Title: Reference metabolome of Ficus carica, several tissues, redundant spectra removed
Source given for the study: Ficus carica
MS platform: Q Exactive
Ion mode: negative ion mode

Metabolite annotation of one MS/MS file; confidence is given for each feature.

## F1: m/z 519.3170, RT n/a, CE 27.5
(55.0187,2) [C3H3O-];(57.0343,3) [C3H5O-];(59.0138,18) [C2H3O2-];(61.9882,1);(71.0138,18) [C3H3O2-];(72.9930,1) [C2HO3-];(73.0294,6) [C3H5O2-];(83.0138,5) [C4H3O2-];(85.0295,11) [C4H5O2-];(86.0009,1);(87.0086,1) [C3H3O3-];(89.0244,2) [C3H5O3-];(95.0140,2) [C5H3O2-];(99.0088,3) [C4H3O3-];(101.0244,12) [C4H5O3-];(113.0245,6) [C5H5O3-];(161.0455,1) [C6H9O5-];(185.1174,1);(313.2733,2);(339.2534,2);(357.2636,3);(519.3173,100) [precursor]
Result: C26H47O10-; most likely C26H48O10 as [M-H]-. No structure assigned.

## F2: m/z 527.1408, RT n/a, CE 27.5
(59.0138,5) [C2H3O2-];(71.0138,6) [C3H3O2-];(89.0245,7) [C3H5O3-];(101.0245,3);(113.0244,3);(119.0352,2);(130.0425,9);(149.0609,5) [C9H9O2-];(159.0452,100) [C10H7O2-];(160.0485,4);(179.0561,6) [C6H11O6-];(203.0351,44) [C11H7O4-];(221.0667,7) [C8H13O7-];(527.1395,15) [precursor]
Result: C23H27O14-; most likely C23H28O14 as [M-H]-. No structure assigned. Likely class: Organooxygen compounds.

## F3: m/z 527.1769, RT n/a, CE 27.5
(59.0137,6) [C2H3O2-];(71.0138,10) [C3H3O2-];(73.0295,39) [C3H5O2-];(85.0294,7) [C4H5O2-];(95.0503,5) [C6H7O-];(97.0659,39) [C6H9O-];(101.0242,6) [C4H5O3-];(108.0217,9);(109.0295,5) [C6H5O2-];(113.0245,8) [C5H5O3-];(119.0503,7) [C8H7O-];(122.0374,23) [C7H6O2-•];(123.0452,100) [C7H7O2-];(141.0558,36) [C7H9O3-];(159.0450,15) [C10H7O2-];(161.0455,6) [C6H9O5-];(163.0403,6) [C9H7O3-];(201.0191,6);(203.0354,6) [C11H7O4-];(483.1867,20) [C23H31O11- (loss of CO2)];(509.1673,4) [C24H29O12- (loss of H2O)];(527.1782,50) [precursor]
Result: The ion is C24H31O13-.

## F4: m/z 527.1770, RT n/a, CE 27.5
(59.0138,6) [C2H3O2-];(71.0136,3);(73.0295,9) [C3H5O2-];(87.0451,4) [C4H7O2-];(97.0658,12) [C6H9O-];(108.0217,25) [C6H4O2-•];(121.0656,3);(123.0453,26) [C7H7O2-];(130.0421,7);(135.0452,13) [C8H7O2-];(139.0760,3);(141.0558,12) [C7H9O3-];(149.0605,3);(152.0115,54) [C7H4O4-•];(159.0451,36) [C10H7O2-];(161.0244,26) [C9H5O3-];(167.0349,100) [C8H7O4-];(168.0379,3);(203.0350,34) [C11H7O4-];(215.0922,6) [C10H15O5-];(359.1339,8);(527.1815,7) [precursor]
Result: C24H31O13-; most likely C24H32O13 as [M-H]-. No structure assigned.

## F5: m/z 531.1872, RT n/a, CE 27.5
(59.0138,3);(131.0502,4);(133.0295,9) [C8H5O2-];(147.0452,5) [C9H7O2-];(173.0244,2);(175.0399,100) [C10H7O3-];(176.0432,4);(201.0192,28);(337.0926,6) [C16H17O8-];(381.0824,17) [C17H17O10-]
Result: C27H31O11-; most likely C27H32O11 as [M-H]-. No structure assigned.

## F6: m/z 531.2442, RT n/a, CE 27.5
(57.0345,68) [C3H5O-];(59.0138,100) [C2H3O2-];(71.0138,17) [C3H3O2-];(73.0295,6) [C3H5O2-];(83.0139,4);(85.0294,7) [C4H5O2-];(89.0244,4);(99.0452,100) [C5H7O2-];(101.0244,26) [C4H5O3-];(113.0246,8) [C5H5O3-];(125.0244,43) [C6H5O3-];(138.0683,10);(143.0347,4) [C6H7O4-];(153.0922,27) [C9H13O2-];(161.0452,6) [C6H9O5-];(207.1388,3);(225.1495,44) [C13H21O3-];(369.1911,16);(387.2026,20) [C19H31O8-];(429.2134,12) [C21H33O9-];(469.2425,4);(531.2429,12) [precursor]
Result: C25H39O12-; most likely C25H40O12 as [M-H]-. No structure assigned. Likely class: Saccharolipids.

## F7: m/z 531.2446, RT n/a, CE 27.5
(57.0345,72) [C3H5O-];(59.0138,100) [C2H3O2-];(71.0138,34) [C3H3O2-];(73.0294,9) [C3H5O2-];(81.0345,3);(83.0137,6) [C4H3O2-];(85.0295,12) [C4H5O2-];(89.0244,19) [C3H5O3-];(99.0088,4);(99.0452,79) [C5H7O2-];(101.0244,38) [C4H5O3-];(113.0244,15) [C5H5O3-];(119.0349,9) [C4H7O4-];(125.0244,36) [C6H5O3-];(161.0453,4) [C6H9O5-];(225.1493,12) [C13H21O3-];(369.1916,25) [C19H29O7-];(387.2023,78) [C19H31O8-];(388.2059,7);(429.2126,16) [C21H33O9-];(469.2431,4);(531.2467,21) [precursor]
Result: The ion is C25H39O12-. Likely class: Saccharolipids.

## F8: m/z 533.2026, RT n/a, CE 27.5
(59.0138,4);(131.0502,4);(133.0296,9) [C8H5O2-];(147.0451,5) [C9H7O2-];(173.0241,2);(175.0399,100) [C10H7O3-];(176.0434,4);(201.0192,29);(337.0927,5) [C16H17O8-];(381.0824,19) [C17H17O10-];(489.2698,2)
Result: C27H33O11-; most likely C27H34O11 as [M-H]-. No structure assigned.

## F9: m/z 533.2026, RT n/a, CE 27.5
(59.0138,8) [C2H3O2-];(61.9882,2);(71.0138,2);(89.0244,2);(117.0346,2);(131.0503,3);(133.0295,8) [C8H5O2-];(139.1126,3);(147.0452,5) [C9H7O2-];(175.0399,100) [C10H7O3-];(176.0433,3);(201.0192,49);(337.0922,6);(381.0825,18) [C17H17O10-]
Result: C27H33O11-; most likely C27H34O11 as [M-H]-. No structure assigned.

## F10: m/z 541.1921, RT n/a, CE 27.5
(57.0345,12) [C3H5O-];(59.0138,28) [C2H3O2-];(61.9882,4);(71.0138,9) [C3H3O2-];(72.9931,100) [C2HO3-];(85.0294,5) [C4H5O2-];(87.0450,4) [C4H7O2-];(99.0450,10) [C5H7O2-];(101.0242,9) [C4H5O3-];(113.0240,5) [C5H5O3-];(123.0452,36) [C7H7O2-];(125.0244,6) [C6H5O3-];(134.0375,4);(135.0452,66) [C8H7O2-];(155.1077,17) [C9H15O2-];(179.0349,58) [C9H7O4-];(197.0454,100) [C9H9O5-];(199.0973,22) [C10H15O4-];(241.1078,6) [C12H17O5-];(283.1179,9);(343.1392,11);(541.1925,90) [precursor]
Result: C25H33O13-; most likely C25H34O13 as [M-H]-. No structure assigned.

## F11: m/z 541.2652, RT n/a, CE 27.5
(59.0138,100) [C2H3O2-];(61.9883,15);(71.0139,33) [C3H3O2-];(73.0293,38) [C3H5O2-];(83.0139,8) [C4H3O2-];(101.0246,31) [C4H5O3-];(105.8970,7);(156.8135,8);(275.2010,19);(293.2133,14) [C18H29O3-];(323.4033,8);(497.2769,55) [C26H41O9- (loss of CO2)]
Result: The ion is C27H41O11-.

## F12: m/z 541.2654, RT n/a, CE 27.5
(57.0345,30) [C3H5O-];(59.0138,100) [C2H3O2-];(71.0138,16) [C3H3O2-];(73.0294,6) [C3H5O2-];(83.0139,2);(85.0296,6) [C4H5O2-];(89.0244,6) [C3H5O3-];(99.0452,41) [C5H7O2-];(101.0244,16) [C4H5O3-];(113.0244,10) [C5H5O3-];(119.0350,3);(125.0244,24) [C6H5O3-];(143.0349,3);(161.0456,5) [C6H9O5-];(397.2224,5);(439.2338,4);(481.2771,2);(499.2897,3)
Result: The ion is C27H41O11-.

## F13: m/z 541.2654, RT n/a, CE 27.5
(57.0345,71) [C3H5O-];(59.0138,100) [C2H3O2-];(71.0138,19) [C3H3O2-];(73.0295,8) [C3H5O2-];(81.0348,2);(83.0137,5) [C4H3O2-];(85.0296,10) [C4H5O2-];(89.0245,3);(99.0090,3);(99.0452,83) [C5H7O2-];(101.0245,33) [C4H5O3-];(113.0245,9) [C5H5O3-];(125.0245,34) [C6H5O3-];(143.0350,4);(161.0454,10) [C6H9O5-];(397.2227,21) [C21H33O7-];(439.2322,6);(541.2627,9) [precursor]
Result: C27H41O11-; most likely C27H42O11 as [M-H]-. No structure assigned.

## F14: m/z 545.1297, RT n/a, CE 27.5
(59.0138,8) [C2H3O2-];(91.0553,6) [C7H7-];(108.0217,8);(109.0296,6) [C6H5O2-];(121.0295,9) [C7H5O2-];(135.0452,65) [C8H7O2-];(147.0453,8) [C9H7O2-];(152.0116,13) [C7H4O4-•];(159.0452,27) [C10H7O2-];(161.0246,8) [C9H5O3-];(167.0349,22) [C8H7O4-];(173.0607,18) [C11H9O2-];(179.0350,10) [C9H7O4-];(280.0742,12) [C17H12O4-•];(293.0820,5) [C18H13O4-];(294.0893,9);(295.0973,100) [C18H15O4-];(296.1010,7);(321.0764,27) [C19H13O5-];(339.0874,11) [C19H15O6-];(383.0769,9) [C20H15O8-];(545.1304,27) [precursor]
Result: C26H25O13-; most likely C26H26O13 as [M-H]-. No structure assigned.

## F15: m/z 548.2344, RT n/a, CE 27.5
(59.0138,62) [C2H3O2-];(61.9883,100);(71.0138,9) [C3H3O2-];(73.0294,4) [C3H5O2-];(74.0248,2);(85.0295,4);(89.0245,4) [C3H5O3-];(101.0244,5) [C4H5O3-];(113.0244,4) [C5H5O3-];(133.0294,3);(135.0449,2);(159.0449,3);(175.0400,22) [C10H7O3-];(399.2381,2);(441.2502,3);(488.3339,2);(504.2845,2)
Result: Tentative composition C24H38NO13-.

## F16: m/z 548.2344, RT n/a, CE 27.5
(59.0138,62) [C2H3O2-];(61.9883,100);(71.0138,9) [C3H3O2-];(73.0294,4) [C3H5O2-];(74.0248,2);(85.0295,4);(89.0245,4) [C3H5O3-];(101.0244,5) [C4H5O3-];(113.0244,4) [C5H5O3-];(133.0294,3);(135.0449,2);(159.0449,3);(175.0400,22) [C10H7O3-];(399.2381,2);(441.2502,3);(488.3339,2);(504.2845,2)
Result: Tentative composition C24H38NO13-.

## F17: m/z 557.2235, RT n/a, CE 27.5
(57.0345,21) [C3H5O-];(59.0137,70) [C2H3O2-];(71.0138,19) [C3H3O2-];(73.0294,12) [C3H5O2-];(85.0294,10) [C4H5O2-];(87.0451,20) [C4H7O2-];(99.0452,24) [C5H7O2-];(101.0244,17) [C4H5O3-];(113.0245,11) [C5H5O3-];(116.9286,26);(125.0246,10) [C6H5O3-];(137.0972,18) [C9H13O-];(150.0321,67) [C8H6O3-•];(155.1077,94) [C9H15O2-];(165.0556,39) [C9H9O3-];(195.0660,50) [C10H11O4-];(199.0974,47) [C10H15O4-];(241.1088,13) [C12H17O5-];(283.1185,22) [C14H19O6-];(509.2018,43);(539.2131,23) [C26H35O12- (loss of H2O)];(557.2233,100) [precursor]
Result: C26H37O13-; most likely C26H38O13 as [M-H]-. No structure assigned.

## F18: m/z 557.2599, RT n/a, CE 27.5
(57.0345,100) [C3H5O-];(59.0138,53) [C2H3O2-];(71.0138,17) [C3H3O2-];(73.0294,24) [C3H5O2-];(81.0345,4) [C5H5O-];(83.0138,6) [C4H3O2-];(85.0295,4);(99.0451,90) [C5H7O2-];(101.0244,38) [C4H5O3-];(113.0245,8) [C5H5O3-];(123.0453,2);(125.0244,41) [C6H5O3-];(143.0349,7) [C6H7O4-];(155.0349,2);(161.0454,3);(203.0558,4)
Result: C27H41O12-; most likely C27H42O12 as [M-H]-. No structure assigned.

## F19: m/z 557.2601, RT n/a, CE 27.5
(57.0345,14) [C3H5O-];(59.0138,100) [C2H3O2-];(61.9882,6);(69.0345,6) [C4H5O-];(71.0138,34) [C3H3O2-];(73.0295,34) [C3H5O2-];(83.0138,10) [C4H3O2-];(85.0296,9) [C4H5O2-];(89.0244,9) [C3H5O3-];(99.0088,4);(99.0451,11) [C5H7O2-];(101.0244,29) [C4H5O3-];(113.0244,9) [C5H5O3-];(119.0348,4);(125.0241,5) [C6H5O3-];(143.0349,4);(161.0451,4) [C6H9O5-];(185.0083,5);(291.1968,22) [C18H27O3-];(497.2758,6);(513.2699,52) [C26H41O10- (loss of CO2)];(515.2851,4)
Result: The ion is C27H41O12-.

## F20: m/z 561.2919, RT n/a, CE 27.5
(55.0188,6) [C3H3O-];(59.0138,34) [C2H3O2-];(69.0345,100) [C4H5O-];(71.0138,13) [C3H3O2-];(72.9931,3);(73.0295,4) [C3H5O2-];(79.0187,5) [C5H3O-];(85.0295,5) [C4H5O2-];(89.0244,6) [C3H5O3-];(95.0140,4) [C5H3O2-];(97.0295,18) [C5H5O2-];(99.0088,27) [C4H3O3-];(101.0245,5) [C4H5O3-];(113.0244,7) [C5H5O3-];(119.0349,2);(141.0194,10) [C6H5O4-];(167.0351,3);(185.0090,95) [C7H5O6-];(375.2746,15);(501.3062,9);(519.3185,4);(561.2889,18) [precursor]
Result: Tentative composition C27H45O12-.

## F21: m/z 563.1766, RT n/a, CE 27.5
(59.0138,13) [C2H3O2-];(71.0138,4);(73.0294,5) [C3H5O2-];(85.0296,2);(97.0660,5) [C6H9O-];(101.0246,3);(103.0555,2);(113.0246,2);(130.0424,10);(141.0556,5) [C7H9O3-];(149.0606,4) [C9H9O2-];(159.0451,100) [C10H7O2-];(160.0484,3);(203.0349,43) [C11H7O4-];(215.0925,4) [C10H15O5-];(359.1339,5);(503.3219,8);(521.3324,3);(563.1796,5) [precursor]
Result: C27H31O13-; most likely C27H32O13 as [M-H]-. No structure assigned.

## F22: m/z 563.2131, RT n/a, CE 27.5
(59.0138,100) [C2H3O2-];(71.0138,53) [C3H3O2-];(73.0294,54) [C3H5O2-];(83.0138,16) [C4H3O2-];(85.0294,13) [C4H5O2-];(89.0244,18) [C3H5O3-];(101.0244,55) [C4H5O3-];(113.0244,29) [C5H5O3-];(119.0349,8) [C4H7O4-];(143.0349,8) [C6H7O4-];(149.0460,6) [C5H9O5-];(160.0528,9);(161.0457,15) [C6H9O5-];(172.0526,5);(173.0605,5) [C11H9O2-];(189.0555,10) [C11H9O3-];(190.0636,11) [C11H10O3-•];(205.0875,10) [C12H13O3-];(296.1058,7);(311.1284,9);(341.1390,58) [C20H21O5-];(503.1930,18) [C26H31O10- (loss of C2H4O2)]
Result: The ion is C28H35O12-.

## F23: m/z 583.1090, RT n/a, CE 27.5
(59.0137,7) [C2H3O2-];(71.0138,15) [C3H3O2-];(109.0295,12) [C6H5O2-];(115.0037,27) [C4H3O4-];(121.0291,4) [C7H5O2-];(123.0449,5) [C7H7O2-];(125.0243,6) [C6H5O3-];(133.0143,24) [C4H5O5-];(135.0451,5) [C8H7O2-];(137.0246,5) [C7H5O3-];(147.0454,5) [C9H7O2-];(149.0244,6) [C8H5O3-];(165.0191,5) [C8H5O4-];(175.0401,8) [C10H7O3-];(191.0348,4);(205.0505,5) [C11H9O4-];(217.0506,8) [C12H9O4-];(229.0860,4);(271.0612,7) [C15H11O5-];(423.1085,100) [C23H19O8-];(424.1109,7);(449.0863,4)
Result: C28H23O14-; most likely C28H24O14 as [M-H]-. No structure assigned.

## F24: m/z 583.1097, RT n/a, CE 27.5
(71.0139,15) [C3H3O2-];(109.0296,16) [C6H5O2-];(115.0038,28) [C4H3O4-];(123.0452,9) [C7H7O2-];(125.0247,10) [C6H5O3-];(133.0144,38) [C4H5O5-];(135.0453,8) [C8H7O2-];(137.0245,8) [C7H5O3-];(149.0245,8) [C8H5O3-];(161.0245,7) [C9H5O3-];(165.0195,10) [C8H5O4-];(175.0404,11) [C10H7O3-];(205.0508,9) [C11H9O4-];(217.0506,12) [C12H9O4-];(271.0612,7) [C15H11O5-];(355.0817,12);(373.0930,10) [C19H17O8-];(423.1084,100) [C23H19O8-];(424.1126,8);(449.0869,11);(463.1237,8);(493.1353,14)
Result: C28H23O14-; most likely C28H24O14 as [M-H]-. No structure assigned.

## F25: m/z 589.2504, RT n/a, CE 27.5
(58.0059,3);(59.0138,100) [C2H3O2-];(69.0345,2);(71.0139,32) [C3H3O2-];(73.0295,56) [C3H5O2-];(83.0139,15) [C4H3O2-];(85.0296,5) [C4H5O2-];(87.0090,2);(89.0245,10) [C3H5O3-];(101.0245,54) [C4H5O3-];(113.0246,16) [C5H5O3-];(119.0353,6) [C4H7O4-];(125.0246,3);(131.0355,5) [C5H7O4-];(135.0450,2);(143.0349,6) [C6H7O4-];(149.0456,10) [C5H9O5-];(161.0457,22) [C6H9O5-];(203.0564,3);(221.0659,7);(233.1550,14) [C15H21O2-];(455.2290,4) [C23H35O9-]
Result: The ion is C27H41O14-.
